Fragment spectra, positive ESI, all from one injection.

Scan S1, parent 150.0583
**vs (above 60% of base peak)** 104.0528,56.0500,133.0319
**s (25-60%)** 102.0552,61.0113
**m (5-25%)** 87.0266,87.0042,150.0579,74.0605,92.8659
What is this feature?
[M+H]+, C5H11NO2S, CSCCC(N)C(=O)O, Methionine [level 2]. It comes off at 2.6 min.
Peaks: 56.0500: C3H6N+ loss of C2H6O2S; 61.0113: C2H5S+ loss of C3H7NO2; 74.0605: C3H8NO+ loss of C2H4OS; 87.0266: C4H7S+ loss of CH5NO2; 102.0552: C4H8NO2+ loss of CH4S; 104.0528: C4H10NS+ loss of CH2O2; 133.0319: C5H9O2S+ loss of NH3; 150.0579: precursor

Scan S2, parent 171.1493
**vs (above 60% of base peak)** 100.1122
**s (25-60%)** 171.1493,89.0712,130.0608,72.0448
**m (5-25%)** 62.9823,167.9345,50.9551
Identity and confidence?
C9H19N2O+; most likely C9H18N2O as [M+H]+. No structure assigned. Confidence 0.93. It comes off at 2.7 min.
Peaks: 72.0448: C3H6NO+ loss of C6H13N; 89.0712: C3H9N2O+ loss of C6H10; 100.1122: C6H14N+ loss of C3H5NO; 171.1493: precursor

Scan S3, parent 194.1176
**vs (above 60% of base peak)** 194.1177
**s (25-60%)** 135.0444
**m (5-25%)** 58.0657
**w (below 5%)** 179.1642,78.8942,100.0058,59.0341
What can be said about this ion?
C11H16NO2+; most likely C11H15NO2 as [M+H]+. No structure assigned. Confidence 0.94. It comes off at 3.3 min.
Chance of each structure for C11H15NO2 [M+H]+: 1,3-Benzodioxolylbutanamine, CCC(N)Cc1ccc2c(c1)OCO2 0.20; 3-[[ethyl(methyl)amino]methyl]benzoic acid, CCN(C)Cc1cccc(C(=O)O)c1 0.04; CNC(C)Cc1cccc(C(=O)O)c1 (in silico) 0.03; other 0.73
Peaks: 58.0657: C3H8N+; 135.0444: C8H7O2+ loss of C3H9N; 194.1177: precursor

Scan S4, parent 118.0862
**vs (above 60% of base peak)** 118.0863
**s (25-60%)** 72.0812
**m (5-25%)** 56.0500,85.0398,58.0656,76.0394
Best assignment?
The ion is C5H12NO2+. Confidence 1.00. It comes off at 3.5 min.
Peaks: 56.0500: C3H6N+ loss of C2H6O2; 58.0656: C3H8N+ loss of C2H4O2; 72.0812: C4H10N+ loss of CH2O2; 76.0394: C2H6NO2+ loss of C3H6; 118.0863: precursor

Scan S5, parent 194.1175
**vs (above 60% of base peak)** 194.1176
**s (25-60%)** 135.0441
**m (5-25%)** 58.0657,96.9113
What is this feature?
C11H16NO2+; most likely C11H15NO2 as [M+H]+. No structure assigned. Confidence 0.92. It comes off at 3.6 min.
Chance of each structure for C11H15NO2 [M+H]+: 1,3-Benzodioxolylbutanamine, CCC(N)Cc1ccc2c(c1)OCO2 0.11; CNC(C)Cc1cccc(C(=O)O)c1 (in silico) 0.09; 4-[[ethyl(methyl)amino]methyl]benzoic acid, CCN(C)Cc1ccc(C(=O)O)cc1 0.03; 3-[[ethyl(methyl)amino]methyl]benzoic acid, CCN(C)Cc1cccc(C(=O)O)c1 0.03; other 0.74
Peaks: 58.0657: C3H8N+; 135.0441: C8H7O2+ loss of C3H9N; 194.1176: precursor

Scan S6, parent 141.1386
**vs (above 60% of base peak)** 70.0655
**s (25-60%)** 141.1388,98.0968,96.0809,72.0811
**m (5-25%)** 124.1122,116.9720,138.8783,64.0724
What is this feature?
C8H17N2+; most likely C8H16N2 as [M+H]+. No structure assigned. Confidence 0.70. It comes off at 5.0 min.
Peaks: 70.0655: C4H8N+ loss of C4H9N; 72.0811: C4H10N+ loss of C4H7N; 96.0809: C6H10N+ loss of C2H7N; 98.0968: C6H12N+ loss of C2H5N; 124.1122: C8H14N+ loss of NH3; 141.1388: precursor

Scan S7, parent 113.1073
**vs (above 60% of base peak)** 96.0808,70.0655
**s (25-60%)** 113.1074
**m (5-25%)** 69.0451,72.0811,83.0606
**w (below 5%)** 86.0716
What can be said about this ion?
C6H13N2+; most likely C6H12N2 as [M+H]+. No structure assigned. Confidence 0.96. It comes off at 5.5 min.
Chance of each structure for C6H12N2 [M+H]+: 2,4,5-trimethyl-2,3-dihydro-1H-imidazole, CC1=C(C)NC(C)N1 0.06; 5,6-dimethyl-1,2,3,6-tetrahydropyrazine, CC1=NCCNC1C 0.06; other 0.88
Peaks: 69.0451: C3H5N2+ loss of C3H8; 70.0655: C4H8N+ loss of C2H5N; 72.0811: C4H10N+ loss of C2H3N; 83.0606: C4H7N2+ loss of C2H6; 96.0808: C6H10N+ loss of NH3; 113.1074: precursor

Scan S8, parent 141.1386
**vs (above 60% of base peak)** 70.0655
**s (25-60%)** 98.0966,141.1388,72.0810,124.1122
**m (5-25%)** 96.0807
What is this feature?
The ion is C8H17N2+. Confidence 0.99. It comes off at 5.6 min.
Peaks: 70.0655: C4H8N+ loss of C4H9N; 72.0810: C4H10N+ loss of C4H7N; 96.0807: C6H10N+ loss of C2H7N; 98.0966: C6H12N+ loss of C2H5N; 124.1122: C8H14N+ loss of NH3; 141.1388: precursor
